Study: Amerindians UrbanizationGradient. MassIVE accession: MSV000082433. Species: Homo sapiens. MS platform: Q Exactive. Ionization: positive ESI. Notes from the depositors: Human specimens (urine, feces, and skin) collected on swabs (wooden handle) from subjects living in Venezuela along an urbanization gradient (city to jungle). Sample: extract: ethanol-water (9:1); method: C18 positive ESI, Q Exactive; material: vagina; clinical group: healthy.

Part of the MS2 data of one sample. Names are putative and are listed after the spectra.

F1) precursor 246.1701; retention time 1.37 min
71.0860 ... 13 <C5H11+>;
72.0810 ... 22 <C4H10N+>;
81.0700 ... 6 <C6H9+>;
88.0759 ... 14 <C4H10NO+>;
88.1122 ... 100 <C5H14N+>;
95.0492 ... 17 <C6H7O+>;
97.0648 ... 6 <C6H9O+>;
99.0441 ... 14 <C5H7O2+>;
109.0649 ... 5 <C7H9O+>;
111.0806 ... 6 <C7H11O+>;
113.0597 ... 5 <C6H9O2+>;
121.0646 ... 22 <C8H9O+>;
125.0599 ... 5 <C7H9O2+>;
128.1074 ... 13 <C7H14NO+>;
137.0600 ... 7;
151.0757 ... 11 <C9H11O2+>;
158.1179 ... 12 <C8H16NO2+>;
165.0917 ... 5 <C10H13O2+>;
182.1537 ... 7 <C11H20NO+>;
183.1021 ... 11 <C10H15O3+>;
187.0967 ... 31 <C9H15O4+>;
193.0861 ... 12;
199.0639 ... 7;
200.1651 ... 14 <C11H22NO2+>;
211.0965 ... 6;
217.0757 ... 6;
228.1596 ... 5 <C12H22NO3+>;
246.1692 ... 23 <C12H24NO4+ precursor>
F2) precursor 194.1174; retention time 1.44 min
58.0657 ... 6 <C3H8N+>;
105.0700 ... 100 <C8H9+>;
106.0732 ... 4;
109.9587 ... 4;
135.0441 ... 23 <C8H7O2+>;
148.1121 ... 17 <C10H14N+>;
194.1176 ... 66 <C11H16NO2+ precursor>
F3) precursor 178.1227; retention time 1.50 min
58.0656 ... 17 <C3H8N+>;
59.0734 ... 2;
91.0543 ... 11 <C7H7+>;
105.0700 ... 43 <C8H9+>;
117.0386 ... 1;
119.0492 ... 45 <C8H7O+>;
142.0944 ... 2;
178.1227 ... 100 <C11H16NO+ precursor>
F4) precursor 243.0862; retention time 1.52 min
61.0289 ... 8 <C2H5O2+>;
95.0493 ... 22 <C6H7O+>;
99.0439 ... 7 <C5H7O2+>;
109.0649 ... 14 <C7H9O+>;
123.0440 ... 17 <C7H7O2+>;
123.0803 ... 7;
133.0284 ... 11 <C8H5O2+>;
137.0598 ... 16 <C8H9O2+>;
140.0469 ... 64 <C7H8O3+•>;
145.0166 ... 7;
149.0963 ... 10;
155.0704 ... 100 <C8H11O3+>;
163.0276 ... 8;
165.0548 ... 22 <C9H9O3+>;
179.0702 ... 12 <C10H11O3+>;
180.0418 ... 11 <C9H8O4+•>;
181.0497 ... 73 <C9H9O4+>;
193.0498 ... 25 <C10H9O4+>;
195.0653 ... 13 <C10H11O4+>;
197.0487 ... 15;
197.0809 ... 11 <C10H13O4+>;
203.0588 ... 7;
207.0655 ... 27 <C11H11O4+>;
207.1390 ... 7;
215.0592 ... 52;
225.0760 ... 19 <C11H13O5+>;
233.0701 ... 18;
243.0862 ... 16 <C11H15O6+ precursor>
F5) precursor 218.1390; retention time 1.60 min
95.0856 ... 4;
99.0441 ... 29 <C5H7O2+>;
119.0856 ... 3;
123.0805 ... 7;
125.0598 ... 4;
127.0754 ... 7 <C7H11O2+>;
137.0962 ... 6 <C9H13O+>;
141.0910 ... 5 <C8H13O2+>;
147.0806 ... 3;
154.1227 ... 4;
155.1068 ... 13 <C9H15O2+>;
165.0912 ... 26 <C10H13O2+>;
172.1334 ... 4 <C9H18NO2+>;
183.1017 ... 100 <C10H15O3+>;
184.1052 ... 5
F6) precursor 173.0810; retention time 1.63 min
56.9653 ... 5;
67.0547 ... 5 <C5H7+>;
81.0701 ... 45 <C6H9+>;
83.0493 ... 5 <C5H7O+>;
85.0286 ... 4 <C4H5O2+>;
85.0649 ... 6 <C5H9O+>;
93.0700 ... 8 <C7H9+>;
95.0494 ... 4 <C6H7O+>;
95.0857 ... 8 <C7H11+>;
97.0649 ... 11 <C6H9O+>;
99.0442 ... 6 <C5H7O2+>;
109.0649 ... 75 <C7H9O+>;
109.1016 ... 4;
111.0442 ... 27 <C6H7O2+>;
122.0193 ... 18;
127.0755 ... 32 <C7H11O2+>;
129.0385 ... 5;
130.0465 ... 10;
132.0038 ... 5;
137.0599 ... 100 <C8H9O2+>;
138.0257 ... 6;
138.0437 ... 5;
138.0633 ... 5;
148.9771 ... 4;
150.0144 ... 27;
155.0705 ... 18 <C8H11O3+>;
155.1067 ... 14;
173.0813 ... 11 <C8H13O4+ precursor>
F7) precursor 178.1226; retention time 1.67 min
58.0656 ... 18 <C3H8N+>;
59.0735 ... 1;
91.0543 ... 11 <C7H7+>;
105.0700 ... 19 <C8H9+>;
119.0492 ... 46 <C8H7O+>;
142.0947 ... 2;
146.0964 ... 2 <C10H12N+>;
147.0439 ... 2;
178.1227 ... 100 <C11H16NO+ precursor>
F8) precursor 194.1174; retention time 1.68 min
56.9654 ... 7;
58.0656 ... 15;
70.0655 ... 6;
72.0812 ... 7;
81.0701 ... 4 <C6H9+>;
86.0966 ... 5;
89.0597 ... 5;
91.0543 ... 4 <C7H7+>;
95.0854 ... 4 <C7H11+>;
105.0700 ... 52 <C8H9+>;
106.0733 ... 6;
107.0855 ... 10 <C8H11+>;
109.9589 ... 11;
119.0854 ... 4 <C9H11+>;
121.1014 ... 8;
123.0802 ... 4;
131.0857 ... 5 <C10H11+>;
133.1009 ... 6;
135.0441 ... 47 <C8H7O2+>;
135.0807 ... 11 <C9H11O+>;
138.0438 ... 4;
147.0805 ... 5 <C10H11O+>;
149.0963 ... 18 <C10H13O+>;
153.9488 ... 4;
161.0602 ... 4;
170.9732 ... 5;
177.0909 ... 7 <C11H13O2+>;
194.1176 ... 100 <C11H16NO2+ precursor>
F9) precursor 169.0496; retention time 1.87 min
81.0337 ... 6 <C5H5O+>;
81.0701 ... 5 <C6H9+>;
109.0285 ... 32 <C6H5O2+>;
109.0648 ... 13;
111.0077 ... 4;
111.0441 ... 7 <C6H7O2+>;
123.0805 ... 5;
126.0312 ... 20 <C6H6O3+•>;
141.0546 ... 100 <C7H9O3+>;
142.0581 ... 4;
151.0754 ... 4;
154.0262 ... 7;
169.0497 ... 54 <C8H9O4+ precursor>
F10) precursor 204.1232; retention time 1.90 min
69.0702 ... 9 <C5H9+>;
72.0448 ... 9;
74.0603 ... 14;
81.0702 ... 11 <C6H9+>;
83.0857 ... 13 <C6H11+>;
90.0551 ... 38;
93.0701 ... 17 <C7H9+>;
95.0858 ... 12 <C7H11+>;
97.0648 ... 8 <C6H9O+>;
99.0443 ... 10 <C5H7O2+>;
105.0700 ... 11 <C8H9+>;
107.0856 ... 10 <C8H11+>;
109.0650 ... 9 <C7H9O+>;
111.0806 ... 26 <C7H11O+>;
112.1121 ... 22;
121.1013 ... 8;
123.0803 ... 13;
125.0962 ... 9;
127.0753 ... 8 <C7H11O2+>;
129.1389 ... 24;
139.0755 ... 100 <C8H11O2+>;
139.9821 ... 9;
140.0789 ... 24;
141.0910 ... 13 <C8H13O2+>;
144.1385 ... 24;
167.0706 ... 23;
169.0869 ... 14 <C9H13O3+>;
186.1126 ... 35 <C9H16NO3+>
F11) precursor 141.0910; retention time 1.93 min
55.0184 ... 9 <C3H3O+>;
56.9654 ... 28;
57.0341 ... 10 <C3H5O+>;
67.0546 ... 20 <C5H7+>;
69.0703 ... 29 <C5H9+>;
71.0495 ... 25 <C4H7O+>;
72.9375 ... 11;
74.0967 ... 17;
81.0701 ... 33 <C6H9+>;
85.0286 ... 9 <C4H5O2+>;
90.9478 ... 9;
93.0699 ... 8 <C7H9+>;
95.0493 ... 25 <C6H7O+>;
95.0856 ... 65 <C7H11+>;
97.0649 ... 100 <C6H9O+>;
97.9914 ... 15;
99.0441 ... 28 <C5H7O2+>;
99.0805 ... 7 <C6H11O+>;
100.0242 ... 7;
113.0359 ... 17;
113.0962 ... 20 <C7H13O+>;
113.9638 ... 32;
116.0020 ... 11;
116.9657 ... 7;
123.0805 ... 21;
126.0313 ... 9;
131.9742 ... 17;
141.0911 ... 16 <C8H13O2+ precursor>
F12) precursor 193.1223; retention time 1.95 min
56.9653 ... 6;
57.0341 ... 5 <C3H5O+>;
59.0497 ... 61 <C3H7O+>;
69.0703 ... 8 <C5H9+>;
71.0859 ... 5 <C5H11+>;
91.0544 ... 5 <C7H7+>;
93.0700 ... 19 <C7H9+>;
95.0491 ... 5 <C6H7O+>;
104.0307 ... 9;
105.0700 ... 20 <C8H9+>;
107.0856 ... 10 <C8H11+>;
107.9600 ... 9;
109.0651 ... 5 <C7H9O+>;
113.0360 ... 20;
119.0855 ... 5 <C9H11+>;
122.0414 ... 5;
123.0808 ... 7;
133.0648 ... 10 <C9H9O+>;
133.1013 ... 29;
135.0805 ... 100 <C9H11O+>;
146.9964 ... 7;
147.0805 ... 8 <C10H11O+>;
151.1121 ... 6 <C10H15O+>;
161.0598 ... 5;
175.1116 ... 12 <C12H15O+>;
179.0343 ... 10;
189.0434 ... 6;
193.1226 ... 10 <C12H17O2+ precursor>
F13) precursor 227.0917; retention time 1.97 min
95.0492 ... 7 <C6H7O+>;
99.0441 ... 7 <C5H7O2+>;
107.0856 ... 7 <C8H11+>;
109.0649 ... 13 <C7H9O+>;
109.1013 ... 7 <C8H13+>;
121.1013 ... 8;
123.0805 ... 10;
125.0598 ... 11 <C7H9O2+>;
135.0442 ... 5 <C8H7O2+>;
137.0599 ... 7 <C8H9O2+>;
139.0754 ... 17 <C8H11O2+>;
149.0963 ... 8 <C10H13O+>;
151.0755 ... 7 <C9H11O2+>;
152.0471 ... 8;
155.0706 ... 8 <C8H11O3+>;
163.0392 ... 8 <C9H7O3+>;
163.1119 ... 9;
166.0626 ... 19 <C9H10O3+•>;
167.0704 ... 100 <C9H11O3+>;
167.1068 ... 11;
178.0626 ... 60 <C10H10O3+•>;
181.0860 ... 21 <C10H13O3+>;
183.0655 ... 6 <C9H11O4+>;
191.1066 ... 10;
195.0652 ... 19 <C10H11O4+>;
209.0810 ... 43 <C11H13O4+>;
209.1151 ... 7;
227.0912 ... 23 <C11H15O5+ precursor>
F14) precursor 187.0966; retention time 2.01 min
79.0545 ... 9 <C6H7+>;
81.0701 ... 18 <C6H9+>;
95.0856 ... 34 <C7H11+>;
105.0700 ... 10 <C8H9+>;
123.0805 ... 100;
141.0910 ... 13 <C8H13O2+>;
151.0755 ... 35 <C9H11O2+>;
169.0861 ... 15 <C9H13O3+>;
187.0968 ... 6 <C9H15O4+ precursor>
F15) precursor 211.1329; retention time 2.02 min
71.0495 ... 12 <C4H7O+>;
93.0700 ... 7 <C7H9+>;
95.0492 ... 44 <C6H7O+>;
95.0855 ... 3;
99.0441 ... 100 <C5H7O2+>;
107.0856 ... 3;
109.0649 ... 22 <C7H9O+>;
111.0805 ... 3;
133.1012 ... 7;
135.0804 ... 17 <C9H11O+>;
151.1119 ... 10 <C10H15O+>;
153.0911 ... 17 <C9H13O2+>;
169.1224 ... 27 <C10H17O2+>;
175.1118 ... 3;
211.1312 ... 4 <C12H19O3+ precursor>
F16) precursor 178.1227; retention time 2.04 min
58.0656 ... 20 <C3H8N+>;
59.0735 ... 2;
91.0543 ... 13 <C7H7+>;
119.0492 ... 51 <C8H7O+>;
120.0524 ... 2;
121.0647 ... 2;
133.1013 ... 2;
147.0440 ... 2;
178.1228 ... 100 <C11H16NO+ precursor>
F17) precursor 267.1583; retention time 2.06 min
85.0649 ... 11 <C5H9O+>;
93.0699 ... 11 <C7H9+>;
95.0492 ... 11 <C6H7O+>;
95.0857 ... 15 <C7H11+>;
99.0442 ... 30 <C5H7O2+>;
101.0599 ... 16 <C5H9O2+>;
107.0857 ... 13 <C8H11+>;
109.0649 ... 20 <C7H9O+>;
111.0804 ... 14 <C7H11O+>;
119.0856 ... 11 <C9H11+>;
121.0649 ... 19 <C8H9O+>;
121.1014 ... 17;
123.0806 ... 22;
125.0598 ... 12 <C7H9O2+>;
131.0857 ... 10 <C10H11+>;
145.1015 ... 13 <C11H13+>;
149.0963 ... 22 <C10H13O+>;
167.1069 ... 24 <C10H15O2+>;
171.1170 ... 11 <C13H15+>;
173.0962 ... 18 <C12H13O+>;
189.1280 ... 22 <C13H17O+>;
191.1068 ... 31 <C12H15O2+>;
207.1383 ... 16 <C13H19O2+>;
209.1175 ... 71 <C12H17O3+>;
213.1279 ... 10 <C15H17O+>;
231.1381 ... 22 <C15H19O2+>;
249.1486 ... 45 <C15H21O3+>;
267.1567 ... 100 <C15H23O4+ precursor>
F18) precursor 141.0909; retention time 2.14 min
55.0184 ... 4 <C3H3O+>;
56.9654 ... 6;
67.0547 ... 14 <C5H7+>;
71.0495 ... 4;
72.9375 ... 5;
74.0968 ... 3;
79.0545 ... 20 <C6H7+>;
81.0701 ... 69 <C6H9+>;
90.9478 ... 3;
93.0701 ... 3;
95.0493 ... 7 <C6H7O+>;
95.0856 ... 100 <C7H11+>;
96.0889 ... 4;
97.0649 ... 43 <C6H9O+>;
99.0442 ... 4;
99.0806 ... 5 <C6H11O+>;
100.0243 ... 3;
105.0700 ... 12 <C8H9+>;
113.0596 ... 3;
113.9638 ... 13;
116.9658 ... 3;
123.0805 ... 39;
131.9743 ... 6;
141.0910 ... 17 <C8H13O2+ precursor>
F19) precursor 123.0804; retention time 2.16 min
56.9653 ... 33;
67.0546 ... 6 <C5H7+>;
70.0129 ... 14;
79.0181 ... 100 <C5H3O+>;
79.0545 ... 12 <C6H7+>;
81.0701 ... 6 <C6H9+>;
88.0233 ... 53;
95.0492 ... 3;
95.0856 ... 13 <C7H11+>;
105.0700 ... 13 <C8H9+>;
123.0805 ... 16
F20) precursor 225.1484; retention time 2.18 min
69.0339 ... 21 <C4H5O+>;
71.0496 ... 29 <C4H7O+>;
93.0700 ... 25 <C7H9+>;
95.0492 ... 30 <C6H7O+>;
95.0856 ... 29 <C7H11+>;
97.0649 ... 30 <C6H9O+>;
97.1013 ... 24 <C7H13+>;
99.0442 ... 79 <C5H7O2+>;
105.0700 ... 23 <C8H9+>;
107.0856 ... 39 <C8H11+>;
109.0649 ... 33 <C7H9O+>;
109.1013 ... 28 <C8H13+>;
111.0805 ... 28 <C7H11O+>;
119.0856 ... 55 <C9H11+>;
121.1012 ... 69;
123.0805 ... 100;
125.0961 ... 32;
139.0754 ... 89 <C8H11O2+>;
143.1068 ... 33 <C8H15O2+>;
147.1171 ... 26 <C11H15+>;
149.0963 ... 85 <C10H13O+>;
161.1327 ... 51 <C12H17+>;
165.1276 ... 40 <C11H17O+>;
167.1069 ... 27 <C10H15O2+>;
179.1431 ... 26 <C12H19O+>;
189.1275 ... 31 <C13H17O+>;
207.1378 ... 85 <C13H19O2+>;
225.1494 ... 25 <C13H21O3+ precursor>

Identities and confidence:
F1 (246.1701): Ion formula probably C12H24NO4+.
F2 (194.1174): Ion formula C11H16NO2+; adduct and structure open.
F3 (178.1227): Ion formula C11H16NO+; adduct and structure open.
Ranked candidates for C11H16NO [M]+: (2-formylphenyl)methyl-trimethylazanium, C[N+](C)(C)Cc1ccccc1C=O, p=0.16; trimethyl(phenacyl)azanium, C[N+](C)(C)CC(=O)c1ccccc1, p=0.09; (3-formylphenyl)methyl-trimethylazanium, C[N+](C)(C)Cc1cccc(C=O)c1, p=0.06; other, p=0.69
F4 (243.0862): Ion C11H15O6+, likely [M+H]+ of C11H14O6; structure open.
Ranked candidates for C11H14O6 [M+H]+: 2,3-dihydroxy-1-(4-hydroxy-3,5-dimethoxyphenyl)propan-1-one, COc1cc(C(=O)C(O)CO)cc(OC)c1O, p=0.48; methyl 2-hydroxy-2-(4-hydroxy-3,5-dimethoxyphenyl)acetate, COC(=O)C(O)c1cc(OC)c(O)c(OC)c1, p=0.04; other, p=0.48
F5 (218.1390): Ion C10H20NO4+, likely [M+NH4]+ of C10H16O4; structure open.
Ranked candidates for C10H16O4 [M+NH4]+: 6,9-dioxo-decanoic acid, CC(=O)CCC(=O)CCCCC(=O)O, p=0.18; other, p=0.82
F6 (173.0810): Ion formula C8H13O4+; adduct and structure open.
F7 (178.1226): Ion formula C11H16NO+; adduct and structure open.
Ranked candidates for C11H16NO [M]+: (3-formylphenyl)methyl-trimethylazanium, C[N+](C)(C)Cc1cccc(C=O)c1, p=0.30; (2-formylphenyl)methyl-trimethylazanium, C[N+](C)(C)Cc1ccccc1C=O, p=0.27; trimethyl(phenacyl)azanium, C[N+](C)(C)CC(=O)c1ccccc1, p=0.16; (4-formylphenyl)methyl-trimethylazanium, C[N+](C)(C)Cc1ccc(C=O)cc1, p=0.04; other, p=0.23
F8 (194.1174): Ion formula C11H16NO2+; adduct and structure open.
F9 (169.0496): Ion formula C8H9O4+; adduct and structure open.
F10 (204.1232): Ion formula C9H18NO4+; adduct and structure open.
F11 (141.0910): Ion formula C8H13O2+; adduct and structure open.
F12 (193.1223): Ion formula C12H17O2+; adduct and structure open.
F13 (227.0917): Ion C11H15O5+, likely [M+H]+ of C11H14O5; structure open.
F14 (187.0966): Ion formula C9H15O4+; adduct and structure open.
F15 (211.1329): Ion formula C12H19O3+; adduct and structure open.
F16 (178.1227): Ion formula C11H16NO+; adduct and structure open.
Ranked candidates for C11H16NO [M]+: (2-formylphenyl)methyl-trimethylazanium, C[N+](C)(C)Cc1ccccc1C=O, p=0.16; trimethyl(phenacyl)azanium, C[N+](C)(C)CC(=O)c1ccccc1, p=0.09; (3-formylphenyl)methyl-trimethylazanium, C[N+](C)(C)Cc1cccc(C=O)c1, p=0.06; other, p=0.69
F17 (267.1583): Ion formula C15H23O4+; adduct and structure open.
F18 (141.0909): Ion formula C8H13O2+; adduct and structure open.
F19 (123.0804): Ion C8H11O+, likely [M+H]+ of C8H10O; structure open.
F20 (225.1484): Ion formula C13H21O3+; adduct and structure open.
